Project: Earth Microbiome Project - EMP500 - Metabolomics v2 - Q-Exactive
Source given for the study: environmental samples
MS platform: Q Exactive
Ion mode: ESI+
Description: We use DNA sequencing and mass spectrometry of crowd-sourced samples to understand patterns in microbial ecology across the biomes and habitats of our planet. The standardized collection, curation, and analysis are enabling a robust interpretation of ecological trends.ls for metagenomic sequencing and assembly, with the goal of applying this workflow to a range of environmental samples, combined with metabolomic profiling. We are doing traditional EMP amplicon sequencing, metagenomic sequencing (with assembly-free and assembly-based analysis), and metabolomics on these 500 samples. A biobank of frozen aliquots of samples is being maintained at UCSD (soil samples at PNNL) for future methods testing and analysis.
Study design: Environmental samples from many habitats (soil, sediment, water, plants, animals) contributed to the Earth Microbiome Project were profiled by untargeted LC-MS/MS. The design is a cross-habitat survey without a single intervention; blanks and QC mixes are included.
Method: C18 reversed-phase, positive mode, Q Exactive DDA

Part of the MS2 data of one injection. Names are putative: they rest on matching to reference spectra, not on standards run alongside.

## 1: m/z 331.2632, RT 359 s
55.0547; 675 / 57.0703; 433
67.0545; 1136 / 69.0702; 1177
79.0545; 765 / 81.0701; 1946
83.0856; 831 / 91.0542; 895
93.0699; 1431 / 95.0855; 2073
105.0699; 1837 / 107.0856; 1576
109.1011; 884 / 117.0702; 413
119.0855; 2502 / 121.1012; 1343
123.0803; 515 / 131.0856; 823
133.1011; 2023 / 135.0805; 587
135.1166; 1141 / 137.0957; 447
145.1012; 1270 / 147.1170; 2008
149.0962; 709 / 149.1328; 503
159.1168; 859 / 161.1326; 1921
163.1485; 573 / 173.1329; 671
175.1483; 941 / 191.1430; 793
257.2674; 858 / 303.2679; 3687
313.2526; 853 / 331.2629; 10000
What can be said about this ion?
Ion formula C22H35O2+; adduct and structure open.
Peak formulas, by exact mass: m/z 331.2629 C22H35O2+ precursor; m/z 313.2526 C22H33O+ (H2O lost); m/z 303.2679 C21H35O+ (CO lost); m/z 191.1430 C13H19O+; m/z 175.1483 C13H19+; m/z 173.1329 C13H17+; m/z 163.1485 C12H19+; m/z 161.1326 C12H17+; m/z 149.0962 C10H13O+; m/z 137.0957 C9H13O+; m/z 135.0805 C9H11O+; m/z 123.0803 C8H11O+; m/z 119.0855 C9H11+; m/z 117.0702 C9H9+; m/z 109.1011 C8H13+; m/z 107.0856 C8H11+; m/z 105.0699 C8H9+; m/z 95.0855 C7H11+; m/z 93.0699 C7H9+; m/z 91.0542 C7H7+; m/z 83.0856 C6H11+; m/z 81.0701 C6H9+; m/z 79.0545 C6H7+; m/z 69.0702 C5H9+; m/z 67.0545 C5H7+; m/z 57.0703 C4H9+; m/z 55.0547 C4H7+

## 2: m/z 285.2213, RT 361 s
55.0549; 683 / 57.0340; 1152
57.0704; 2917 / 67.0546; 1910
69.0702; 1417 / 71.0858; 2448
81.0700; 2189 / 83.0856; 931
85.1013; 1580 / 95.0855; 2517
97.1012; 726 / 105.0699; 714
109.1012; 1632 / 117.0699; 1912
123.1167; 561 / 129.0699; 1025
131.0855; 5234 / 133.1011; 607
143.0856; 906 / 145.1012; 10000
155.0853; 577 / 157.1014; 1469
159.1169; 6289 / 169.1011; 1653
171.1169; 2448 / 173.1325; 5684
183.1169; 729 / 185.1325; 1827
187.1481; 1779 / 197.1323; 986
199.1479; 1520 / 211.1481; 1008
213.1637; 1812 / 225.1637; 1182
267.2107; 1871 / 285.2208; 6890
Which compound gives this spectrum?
Ion formula C20H29O+; adduct and structure open.
Peak formulas, by exact mass: m/z 285.2208 C20H29O+ precursor; m/z 267.2107 C20H27+ (H2O lost); m/z 225.1637 C17H21+ (C3H8O lost); m/z 213.1637 C16H21+ (C4H8O lost); m/z 211.1481 C16H19+ (C4H10O lost); m/z 199.1479 C15H19+ (C5H10O lost); m/z 197.1323 C15H17+ (C5H12O lost); m/z 187.1481 C14H19+ (C6H10O lost); m/z 185.1325 C14H17+; m/z 183.1169 C14H15+; m/z 173.1325 C13H17+; m/z 171.1169 C13H15+; m/z 169.1011 C13H13+; m/z 157.1014 C12H13+; m/z 155.0853 C12H11+; m/z 143.0856 C11H11+; m/z 129.0699 C10H9+; m/z 117.0699 C9H9+; m/z 109.1012 C8H13+; m/z 105.0699 C8H9+; m/z 97.1012 C7H13+; m/z 95.0855 C7H11+; m/z 85.1013 C6H13+; m/z 83.0856 C6H11+; m/z 81.0700 C6H9+; m/z 71.0858 C5H11+; m/z 69.0702 C5H9+; m/z 67.0546 C5H7+; m/z 57.0704 C4H9+; m/z 57.0340 C3H5O+; m/z 55.0549 C4H7+

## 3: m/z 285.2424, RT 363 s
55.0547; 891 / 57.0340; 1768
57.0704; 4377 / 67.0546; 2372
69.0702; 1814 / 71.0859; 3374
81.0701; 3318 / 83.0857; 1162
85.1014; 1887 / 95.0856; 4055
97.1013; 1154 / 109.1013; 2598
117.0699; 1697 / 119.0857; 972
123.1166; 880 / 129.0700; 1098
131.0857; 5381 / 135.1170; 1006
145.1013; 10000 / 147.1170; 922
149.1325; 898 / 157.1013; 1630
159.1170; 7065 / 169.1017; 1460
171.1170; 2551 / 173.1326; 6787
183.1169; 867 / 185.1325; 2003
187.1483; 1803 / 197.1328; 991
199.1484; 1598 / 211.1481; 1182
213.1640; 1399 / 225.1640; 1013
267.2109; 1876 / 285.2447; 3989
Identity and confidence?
Ion formula C17H33O3+; adduct and structure open.
Peak formulas, by exact mass: m/z 285.2447 C17H33O3+ precursor; m/z 187.1483 C14H19+ (C3H14O3 lost); m/z 119.0857 C9H11+; m/z 117.0699 C9H9+; m/z 109.1013 C8H13+; m/z 97.1013 C7H13+; m/z 95.0856 C7H11+; m/z 85.1014 C6H13+; m/z 83.0857 C6H11+; m/z 81.0701 C6H9+; m/z 71.0859 C5H11+; m/z 69.0702 C5H9+; m/z 67.0546 C5H7+; m/z 57.0704 C4H9+; m/z 57.0340 C3H5O+; m/z 55.0547 C4H7+

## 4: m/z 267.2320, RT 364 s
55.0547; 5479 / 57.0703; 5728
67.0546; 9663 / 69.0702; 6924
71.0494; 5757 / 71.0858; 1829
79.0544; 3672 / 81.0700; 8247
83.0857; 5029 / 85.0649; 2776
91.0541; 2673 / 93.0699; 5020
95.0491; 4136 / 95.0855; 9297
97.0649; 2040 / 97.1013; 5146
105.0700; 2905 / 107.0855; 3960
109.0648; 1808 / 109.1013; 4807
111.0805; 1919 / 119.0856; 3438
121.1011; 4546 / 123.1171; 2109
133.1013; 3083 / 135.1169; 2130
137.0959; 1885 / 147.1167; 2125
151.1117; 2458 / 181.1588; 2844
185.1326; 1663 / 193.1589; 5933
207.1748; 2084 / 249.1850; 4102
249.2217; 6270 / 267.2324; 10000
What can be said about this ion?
Ion formula C17H31O2+; adduct and structure open.
Peak formulas, by exact mass: m/z 267.2324 C17H31O2+ precursor; m/z 249.2217 C17H29O+ (H2O lost); m/z 207.1748 C14H23O+ (C3H8O lost); m/z 193.1589 C13H21O+ (C4H10O lost); m/z 181.1588 C12H21O+ (C5H10O lost); m/z 151.1117 C10H15O+; m/z 137.0959 C9H13O+; m/z 119.0856 C9H11+; m/z 111.0805 C7H11O+; m/z 109.1013 C8H13+; m/z 109.0648 C7H9O+; m/z 107.0855 C8H11+; m/z 105.0700 C8H9+; m/z 97.1013 C7H13+; m/z 97.0649 C6H9O+; m/z 95.0855 C7H11+; m/z 95.0491 C6H7O+; m/z 93.0699 C7H9+; m/z 91.0541 C7H7+; m/z 85.0649 C5H9O+; m/z 83.0857 C6H11+; m/z 81.0700 C6H9+; m/z 79.0544 C6H7+; m/z 71.0858 C5H11+; m/z 71.0494 C4H7O+; m/z 69.0702 C5H9+; m/z 67.0546 C5H7+; m/z 57.0703 C4H9+; m/z 55.0547 C4H7+

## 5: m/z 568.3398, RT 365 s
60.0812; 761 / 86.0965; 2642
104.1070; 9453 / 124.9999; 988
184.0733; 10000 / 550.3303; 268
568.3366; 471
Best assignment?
Fragments are those of a lysophosphatidylcholine. Mass fits LPC 22:6, C30H50NO7P, as [M+H]+. The chain is known only by its carbons and double bonds.
Peak formulas, by exact mass: m/z 568.3366 C30H51NO7P+ precursor; m/z 184.0733 C5H15NO4P+; m/z 124.9999 C2H6O4P+; m/z 104.1070 C5H14NO+; m/z 86.0965 C5H12N+; m/z 60.0812 C3H10N+

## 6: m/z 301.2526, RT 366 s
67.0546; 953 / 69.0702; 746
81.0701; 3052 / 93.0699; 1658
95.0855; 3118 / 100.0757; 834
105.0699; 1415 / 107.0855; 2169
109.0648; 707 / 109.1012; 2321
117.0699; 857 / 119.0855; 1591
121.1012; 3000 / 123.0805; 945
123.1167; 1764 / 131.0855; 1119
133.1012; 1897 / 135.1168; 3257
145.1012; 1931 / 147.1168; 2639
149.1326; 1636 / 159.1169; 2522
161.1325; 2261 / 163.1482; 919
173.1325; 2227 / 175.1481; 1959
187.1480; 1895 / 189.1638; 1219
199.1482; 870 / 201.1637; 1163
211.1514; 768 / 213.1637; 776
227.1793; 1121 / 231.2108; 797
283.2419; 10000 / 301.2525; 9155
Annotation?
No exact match. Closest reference: Androsterone, CC12CCC3C(CCC4CC(O)CCC43C)C1CCC2=O ([M+H-H2O]+ 273.2213), shifted by +28.0313 (+C2H4). Ion formula C21H33O+. Treat the relationship as a lead only.
Peak formulas, by exact mass: m/z 301.2525 C21H33O+ precursor; m/z 283.2419 C21H31+ (H2O lost); m/z 227.1793 C17H23+ (C4H10O lost); m/z 213.1637 C16H21+ (C5H12O lost); m/z 201.1637 C15H21+; m/z 199.1482 C15H19+; m/z 189.1638 C14H21+; m/z 187.1480 C14H19+; m/z 175.1481 C13H19+; m/z 173.1325 C13H17+; m/z 163.1482 C12H19+; m/z 161.1325 C12H17+; m/z 123.0805 C8H11O+; m/z 119.0855 C9H11+; m/z 117.0699 C9H9+; m/z 109.1012 C8H13+; m/z 109.0648 C7H9O+; m/z 107.0855 C8H11+; m/z 105.0699 C8H9+; m/z 95.0855 C7H11+; m/z 93.0699 C7H9+; m/z 81.0701 C6H9+; m/z 69.0702 C5H9+; m/z 67.0546 C5H7+

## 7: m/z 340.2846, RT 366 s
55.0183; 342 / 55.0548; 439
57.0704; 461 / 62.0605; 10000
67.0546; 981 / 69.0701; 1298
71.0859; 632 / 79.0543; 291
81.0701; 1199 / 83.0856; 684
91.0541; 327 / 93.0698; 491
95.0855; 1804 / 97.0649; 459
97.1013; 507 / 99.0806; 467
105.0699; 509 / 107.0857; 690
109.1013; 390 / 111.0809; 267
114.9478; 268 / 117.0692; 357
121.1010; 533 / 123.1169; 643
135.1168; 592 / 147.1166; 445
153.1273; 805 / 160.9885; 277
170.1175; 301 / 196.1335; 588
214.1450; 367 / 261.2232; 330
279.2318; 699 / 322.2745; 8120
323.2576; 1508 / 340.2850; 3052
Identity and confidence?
Ion formula C20H38NO3+; adduct and structure open.
Peak formulas, by exact mass: m/z 340.2850 C20H38NO3+ precursor; m/z 323.2576 C20H35O3+ (NH3 lost); m/z 322.2745 C20H36NO2+ (H2O lost); m/z 279.2318 C18H31O2+ (C2H7NO lost); m/z 196.1335 C11H18NO2+; m/z 153.1273 C10H17O+; m/z 107.0857 C8H11+; m/z 105.0699 C8H9+; m/z 99.0806 C6H11O+; m/z 97.1013 C7H13+; m/z 97.0649 C6H9O+; m/z 95.0855 C7H11+; m/z 93.0698 C7H9+; m/z 83.0856 C6H11+; m/z 81.0701 C6H9+; m/z 71.0859 C5H11+; m/z 69.0701 C5H9+; m/z 67.0546 C5H7+; m/z 62.0605 C2H8NO+; m/z 57.0704 C4H9+; m/z 55.0548 C4H7+

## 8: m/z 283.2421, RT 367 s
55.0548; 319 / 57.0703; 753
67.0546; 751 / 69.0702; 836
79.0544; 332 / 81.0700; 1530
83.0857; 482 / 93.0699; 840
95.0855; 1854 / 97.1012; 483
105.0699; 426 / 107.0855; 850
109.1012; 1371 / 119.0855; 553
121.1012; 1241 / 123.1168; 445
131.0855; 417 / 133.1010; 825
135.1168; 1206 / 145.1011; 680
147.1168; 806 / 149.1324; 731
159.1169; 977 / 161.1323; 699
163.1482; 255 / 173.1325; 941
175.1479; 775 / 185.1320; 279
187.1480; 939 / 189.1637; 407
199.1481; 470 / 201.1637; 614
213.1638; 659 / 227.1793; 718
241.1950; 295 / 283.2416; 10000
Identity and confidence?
Ion formula C21H31+; adduct and structure open.
Peak formulas, by exact mass: m/z 283.2416 C21H31+ precursor; m/z 241.1950 C18H25+ (C3H6 lost); m/z 227.1793 C17H23+ (C4H8 lost); m/z 213.1638 C16H21+ (C5H10 lost); m/z 201.1637 C15H21+ (C6H10 lost); m/z 199.1481 C15H19+ (C6H12 lost); m/z 189.1637 C14H21+ (C7H10 lost); m/z 187.1480 C14H19+ (C7H12 lost); m/z 185.1320 C14H17+ (C7H14 lost); m/z 175.1479 C13H19+; m/z 173.1325 C13H17+; m/z 163.1482 C12H19+; m/z 161.1323 C12H17+; m/z 119.0855 C9H11+; m/z 109.1012 C8H13+; m/z 107.0855 C8H11+; m/z 105.0699 C8H9+; m/z 97.1012 C7H13+; m/z 95.0855 C7H11+; m/z 93.0699 C7H9+; m/z 83.0857 C6H11+; m/z 81.0700 C6H9+; m/z 79.0544 C6H7+; m/z 69.0702 C5H9+; m/z 67.0546 C5H7+; m/z 57.0703 C4H9+; m/z 55.0548 C4H7+

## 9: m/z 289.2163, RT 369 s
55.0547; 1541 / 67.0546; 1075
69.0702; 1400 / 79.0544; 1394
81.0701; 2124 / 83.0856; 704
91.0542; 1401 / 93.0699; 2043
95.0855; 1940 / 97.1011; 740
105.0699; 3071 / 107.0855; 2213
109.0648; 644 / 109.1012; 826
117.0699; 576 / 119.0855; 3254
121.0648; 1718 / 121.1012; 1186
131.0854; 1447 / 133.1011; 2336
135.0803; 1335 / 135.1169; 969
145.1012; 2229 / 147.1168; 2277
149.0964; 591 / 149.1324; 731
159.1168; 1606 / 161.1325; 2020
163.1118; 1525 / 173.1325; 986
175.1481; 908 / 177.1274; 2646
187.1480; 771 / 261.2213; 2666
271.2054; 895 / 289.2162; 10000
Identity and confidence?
Ion formula C19H29O2+; adduct and structure open.
Peak formulas, by exact mass: m/z 289.2162 C19H29O2+ precursor; m/z 271.2054 C19H27O+ (H2O lost); m/z 261.2213 C18H29O+ (CO lost); m/z 187.1480 C14H19+; m/z 177.1274 C12H17O+; m/z 175.1481 C13H19+; m/z 173.1325 C13H17+; m/z 163.1118 C11H15O+; m/z 161.1325 C12H17+; m/z 149.0964 C10H13O+; m/z 135.0803 C9H11O+; m/z 121.0648 C8H9O+; m/z 119.0855 C9H11+; m/z 117.0699 C9H9+; m/z 109.1012 C8H13+; m/z 109.0648 C7H9O+; m/z 107.0855 C8H11+; m/z 105.0699 C8H9+; m/z 97.1011 C7H13+; m/z 95.0855 C7H11+; m/z 93.0699 C7H9+; m/z 91.0542 C7H7+; m/z 83.0856 C6H11+; m/z 81.0701 C6H9+; m/z 79.0544 C6H7+; m/z 69.0702 C5H9+; m/z 67.0546 C5H7+; m/z 55.0547 C4H7+

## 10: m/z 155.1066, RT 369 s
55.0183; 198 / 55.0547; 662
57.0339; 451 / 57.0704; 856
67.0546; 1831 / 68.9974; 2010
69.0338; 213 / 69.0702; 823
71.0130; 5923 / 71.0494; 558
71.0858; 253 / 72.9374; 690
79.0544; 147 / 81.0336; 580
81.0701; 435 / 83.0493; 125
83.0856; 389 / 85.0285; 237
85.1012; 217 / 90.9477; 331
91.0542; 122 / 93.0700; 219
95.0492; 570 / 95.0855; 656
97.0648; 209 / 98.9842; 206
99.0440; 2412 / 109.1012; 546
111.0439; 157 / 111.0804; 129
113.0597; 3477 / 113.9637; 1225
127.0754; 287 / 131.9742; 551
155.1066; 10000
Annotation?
Ion formula C9H15O2+; adduct and structure open.
Peak formulas, by exact mass: m/z 155.1066 C9H15O2+ precursor; m/z 127.0754 C7H11O2+ (C2H4 lost); m/z 113.0597 C6H9O2+ (C3H6 lost); m/z 109.1012 C8H13+ (CH2O2 lost); m/z 99.0440 C5H7O2+ (C4H8 lost); m/z 95.0855 C7H11+ (C2H4O2 lost); m/z 95.0492 C6H7O+ (C3H8O lost); m/z 85.0285 C4H5O2+ (C5H10 lost); m/z 83.0856 C6H11+ (C3H4O2 lost); m/z 81.0701 C6H9+ (C3H6O2 lost); m/z 81.0336 C5H5O+ (C4H10O lost); m/z 71.0858 C5H11+ (C4H4O2 lost); m/z 71.0494 C4H7O+ (C5H8O lost); m/z 71.0130 C3H3O2+ (C6H12 lost); m/z 69.0702 C5H9+ (C4H6O2 lost); m/z 68.9974 C3HO2+ (C6H14 lost); m/z 67.0546 C5H7+ (C4H8O2 lost); m/z 57.0704 C4H9+ (C5H6O2 lost); m/z 57.0339 C3H5O+ (C6H10O lost); m/z 55.0547 C4H7+

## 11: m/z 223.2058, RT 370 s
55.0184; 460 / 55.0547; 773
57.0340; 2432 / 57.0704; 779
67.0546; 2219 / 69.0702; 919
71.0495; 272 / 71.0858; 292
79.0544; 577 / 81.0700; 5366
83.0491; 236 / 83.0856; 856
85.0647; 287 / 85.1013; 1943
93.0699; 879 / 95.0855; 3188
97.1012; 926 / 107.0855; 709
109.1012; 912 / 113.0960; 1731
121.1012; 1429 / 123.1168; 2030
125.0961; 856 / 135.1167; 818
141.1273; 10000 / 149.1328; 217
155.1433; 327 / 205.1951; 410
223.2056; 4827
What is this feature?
Ion formula C15H27O+; adduct and structure open.
Peak formulas, by exact mass: m/z 223.2056 C15H27O+ precursor; m/z 205.1951 C15H25+ (H2O lost); m/z 141.1273 C9H17O+ (C6H10 lost); m/z 125.0961 C8H13O+ (C7H14 lost); m/z 113.0960 C7H13O+; m/z 109.1012 C8H13+; m/z 107.0855 C8H11+; m/z 97.1012 C7H13+; m/z 95.0855 C7H11+; m/z 93.0699 C7H9+; m/z 85.1013 C6H13+; m/z 83.0856 C6H11+; m/z 81.0700 C6H9+; m/z 79.0544 C6H7+; m/z 69.0702 C5H9+; m/z 67.0546 C5H7+; m/z 57.0704 C4H9+; m/z 57.0340 C3H5O+; m/z 55.0547 C4H7+; m/z 55.0184 C3H3O+

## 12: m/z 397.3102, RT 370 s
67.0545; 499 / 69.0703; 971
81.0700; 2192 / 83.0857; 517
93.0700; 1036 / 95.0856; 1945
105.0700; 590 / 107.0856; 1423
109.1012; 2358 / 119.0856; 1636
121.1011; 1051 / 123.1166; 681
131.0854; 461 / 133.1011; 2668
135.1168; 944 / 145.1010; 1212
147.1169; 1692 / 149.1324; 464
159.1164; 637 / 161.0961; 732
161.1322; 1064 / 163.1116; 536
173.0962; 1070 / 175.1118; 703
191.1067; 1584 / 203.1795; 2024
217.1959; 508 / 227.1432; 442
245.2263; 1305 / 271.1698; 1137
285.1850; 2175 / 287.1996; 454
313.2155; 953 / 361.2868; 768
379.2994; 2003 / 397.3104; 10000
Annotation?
Ion formula C27H41O2+; adduct and structure open.
Peak formulas, by exact mass: m/z 397.3104 C27H41O2+ precursor; m/z 379.2994 C27H39O+ (H2O lost); m/z 313.2155 C21H29O2+ (C6H12 lost); m/z 287.1996 C19H27O2+; m/z 285.1850 C19H25O2+; m/z 271.1698 C18H23O2+; m/z 245.2263 C18H29+; m/z 227.1432 C16H19O+; m/z 217.1959 C16H25+; m/z 203.1795 C15H23+; m/z 191.1067 C12H15O2+; m/z 175.1118 C12H15O+; m/z 173.0962 C12H13O+; m/z 163.1116 C11H15O+; m/z 161.1322 C12H17+; m/z 161.0961 C11H13O+; m/z 119.0856 C9H11+; m/z 109.1012 C8H13+; m/z 107.0856 C8H11+; m/z 105.0700 C8H9+; m/z 95.0856 C7H11+; m/z 93.0700 C7H9+; m/z 83.0857 C6H11+; m/z 81.0700 C6H9+; m/z 69.0703 C5H9+; m/z 67.0545 C5H7+

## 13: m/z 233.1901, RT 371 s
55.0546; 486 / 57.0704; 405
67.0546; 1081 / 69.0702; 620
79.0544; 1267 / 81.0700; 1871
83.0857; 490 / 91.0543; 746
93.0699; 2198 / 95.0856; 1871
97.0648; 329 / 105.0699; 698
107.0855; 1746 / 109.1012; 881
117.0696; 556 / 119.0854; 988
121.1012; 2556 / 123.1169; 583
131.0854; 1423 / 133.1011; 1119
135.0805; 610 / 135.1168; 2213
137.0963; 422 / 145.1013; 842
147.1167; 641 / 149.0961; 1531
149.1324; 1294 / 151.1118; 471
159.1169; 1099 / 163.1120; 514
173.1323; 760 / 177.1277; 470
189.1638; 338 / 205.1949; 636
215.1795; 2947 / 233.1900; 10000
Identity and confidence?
Ion formula C16H25O+; adduct and structure open.
Peak formulas, by exact mass: m/z 233.1900 C16H25O+ precursor; m/z 215.1795 C16H23+ (H2O lost); m/z 205.1949 C15H25+ (CO lost); m/z 189.1638 C14H21+ (C2H4O lost); m/z 177.1277 C12H17O+ (C4H8 lost); m/z 173.1323 C13H17+ (C3H8O lost); m/z 163.1120 C11H15O+ (C5H10 lost); m/z 151.1118 C10H15O+ (C6H10 lost); m/z 149.0961 C10H13O+ (C6H12 lost); m/z 137.0963 C9H13O+ (C7H12 lost); m/z 135.0805 C9H11O+ (C7H14 lost); m/z 119.0854 C9H11+; m/z 117.0696 C9H9+; m/z 109.1012 C8H13+; m/z 107.0855 C8H11+; m/z 105.0699 C8H9+; m/z 97.0648 C6H9O+; m/z 95.0856 C7H11+; m/z 93.0699 C7H9+; m/z 91.0543 C7H7+; m/z 83.0857 C6H11+; m/z 81.0700 C6H9+; m/z 79.0544 C6H7+; m/z 69.0702 C5H9+; m/z 67.0546 C5H7+; m/z 57.0704 C4H9+; m/z 55.0546 C4H7+

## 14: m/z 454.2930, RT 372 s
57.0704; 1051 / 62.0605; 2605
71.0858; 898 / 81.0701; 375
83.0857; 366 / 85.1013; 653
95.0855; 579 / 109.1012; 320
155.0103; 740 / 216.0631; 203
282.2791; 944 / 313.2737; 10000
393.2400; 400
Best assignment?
lysophosphatidylethanolamine; LPE 16:0; C21H44NO7P; [M+H]+. The spectrum gives chain length, not branching or attachment site.
Peak formulas, by exact mass: m/z 313.2737 C19H37O3+; m/z 282.2791 C18H36NO+; m/z 155.0103 C3H8O5P+; m/z 95.0855 C7H11+; m/z 85.1013 C6H13+; m/z 71.0858 C5H11+; m/z 62.0605 C2H8NO+; m/z 57.0704 C4H9+

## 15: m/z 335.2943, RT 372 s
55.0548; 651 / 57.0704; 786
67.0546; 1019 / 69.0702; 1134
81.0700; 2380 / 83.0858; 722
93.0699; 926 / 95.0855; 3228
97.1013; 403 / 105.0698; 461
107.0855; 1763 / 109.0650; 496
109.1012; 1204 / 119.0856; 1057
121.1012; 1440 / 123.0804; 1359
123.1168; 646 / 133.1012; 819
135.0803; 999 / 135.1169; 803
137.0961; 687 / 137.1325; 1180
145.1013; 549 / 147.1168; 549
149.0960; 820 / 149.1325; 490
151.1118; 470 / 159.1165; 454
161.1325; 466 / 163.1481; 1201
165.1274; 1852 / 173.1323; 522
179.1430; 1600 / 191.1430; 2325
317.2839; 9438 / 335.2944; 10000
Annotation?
Ion formula C22H39O2+; adduct and structure open.
Peak formulas, by exact mass: m/z 335.2944 C22H39O2+ precursor; m/z 317.2839 C22H37O+ (H2O lost); m/z 191.1430 C13H19O+; m/z 179.1430 C12H19O+; m/z 173.1323 C13H17+; m/z 165.1274 C11H17O+; m/z 163.1481 C12H19+; m/z 161.1325 C12H17+; m/z 151.1118 C10H15O+; m/z 149.0960 C10H13O+; m/z 137.1325 C10H17+; m/z 137.0961 C9H13O+; m/z 135.0803 C9H11O+; m/z 123.0804 C8H11O+; m/z 119.0856 C9H11+; m/z 109.1012 C8H13+; m/z 109.0650 C7H9O+; m/z 107.0855 C8H11+; m/z 105.0698 C8H9+; m/z 97.1013 C7H13+; m/z 95.0855 C7H11+; m/z 93.0699 C7H9+; m/z 83.0858 C6H11+; m/z 81.0700 C6H9+; m/z 69.0702 C5H9+; m/z 67.0546 C5H7+; m/z 57.0704 C4H9+; m/z 55.0548 C4H7+

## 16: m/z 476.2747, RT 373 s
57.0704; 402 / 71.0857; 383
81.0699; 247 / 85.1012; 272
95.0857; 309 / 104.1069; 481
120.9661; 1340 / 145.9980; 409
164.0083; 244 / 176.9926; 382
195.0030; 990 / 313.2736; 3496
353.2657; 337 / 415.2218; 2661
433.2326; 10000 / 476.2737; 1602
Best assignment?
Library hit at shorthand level: LPE 16:0 | C21H44NO7P | [M+Na]+. Branching and the place of the chain on the backbone are not determined.
Peak formulas, by exact mass: m/z 476.2737 C21H44NNaO7P+ precursor; m/z 433.2326 C19H39NaO7P+ (C2H5N lost); m/z 415.2218 C19H37NaO6P+ (C2H7NO lost); m/z 353.2657 C19H38NaO4+; m/z 313.2736 C19H37O3+; m/z 195.0030 C3H9NaO6P+; m/z 176.9926 C3H7NaO5P+; m/z 164.0083 C2H8NNaO4P+; m/z 145.9980 C2H6NNaO3P+; m/z 95.0857 C7H11+; m/z 85.1012 C6H13+; m/z 81.0699 C6H9+; m/z 71.0857 C5H11+; m/z 57.0704 C4H9+

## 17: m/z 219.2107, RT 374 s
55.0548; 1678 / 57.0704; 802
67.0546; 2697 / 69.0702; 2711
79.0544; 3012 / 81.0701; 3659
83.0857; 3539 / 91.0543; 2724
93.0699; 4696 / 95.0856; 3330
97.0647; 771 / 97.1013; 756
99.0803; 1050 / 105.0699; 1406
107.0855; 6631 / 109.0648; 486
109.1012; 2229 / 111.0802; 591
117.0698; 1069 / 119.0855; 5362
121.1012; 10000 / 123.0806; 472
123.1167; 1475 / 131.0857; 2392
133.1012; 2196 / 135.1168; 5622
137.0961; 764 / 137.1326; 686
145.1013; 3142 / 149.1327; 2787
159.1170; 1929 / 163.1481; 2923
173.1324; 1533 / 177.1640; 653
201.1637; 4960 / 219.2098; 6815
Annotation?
Ion formula C16H27+; adduct and structure open.
Peak formulas, by exact mass: m/z 219.2098 C16H27+ precursor; m/z 177.1640 C13H21+ (C3H6 lost); m/z 163.1481 C12H19+ (C4H8 lost); m/z 137.1326 C10H17+ (C6H10 lost); m/z 119.0855 C9H11+; m/z 109.1012 C8H13+; m/z 107.0855 C8H11+; m/z 105.0699 C8H9+; m/z 97.1013 C7H13+; m/z 95.0856 C7H11+; m/z 93.0699 C7H9+; m/z 91.0543 C7H7+; m/z 83.0857 C6H11+; m/z 81.0701 C6H9+; m/z 79.0544 C6H7+; m/z 69.0702 C5H9+; m/z 67.0546 C5H7+; m/z 57.0704 C4H9+; m/z 55.0548 C4H7+

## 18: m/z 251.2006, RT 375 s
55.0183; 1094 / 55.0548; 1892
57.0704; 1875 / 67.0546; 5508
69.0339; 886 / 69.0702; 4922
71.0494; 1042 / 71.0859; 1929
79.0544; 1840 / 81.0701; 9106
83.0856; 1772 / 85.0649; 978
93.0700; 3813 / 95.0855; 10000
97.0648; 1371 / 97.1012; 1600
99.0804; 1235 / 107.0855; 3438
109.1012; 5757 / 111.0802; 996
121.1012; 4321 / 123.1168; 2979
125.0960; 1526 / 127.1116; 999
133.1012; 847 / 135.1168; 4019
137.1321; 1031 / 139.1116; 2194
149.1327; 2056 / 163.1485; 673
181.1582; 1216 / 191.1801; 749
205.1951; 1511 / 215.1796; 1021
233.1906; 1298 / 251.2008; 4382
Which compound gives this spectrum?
Ion formula C16H27O2+; adduct and structure open.
Peak formulas, by exact mass: m/z 251.2008 C16H27O2+ precursor; m/z 233.1906 C16H25O+ (H2O lost); m/z 215.1796 C16H23+ (2 H2O lost); m/z 205.1951 C15H25+ (CH2O2 lost); m/z 191.1801 C14H23+ (C2H4O2 lost); m/z 181.1582 C12H21O+ (C4H6O lost); m/z 163.1485 C12H19+ (C4H8O2 lost); m/z 139.1116 C9H15O+; m/z 137.1321 C10H17+; m/z 127.1116 C8H15O+; m/z 125.0960 C8H13O+; m/z 111.0802 C7H11O+; m/z 109.1012 C8H13+; m/z 107.0855 C8H11+; m/z 99.0804 C6H11O+; m/z 97.1012 C7H13+; m/z 97.0648 C6H9O+; m/z 95.0855 C7H11+; m/z 93.0700 C7H9+; m/z 85.0649 C5H9O+; m/z 83.0856 C6H11+; m/z 81.0701 C6H9+; m/z 79.0544 C6H7+; m/z 71.0859 C5H11+; m/z 71.0494 C4H7O+; m/z 69.0702 C5H9+; m/z 69.0339 C4H5O+; m/z 67.0546 C5H7+; m/z 57.0704 C4H9+; m/z 55.0548 C4H7+; m/z 55.0183 C3H3O+
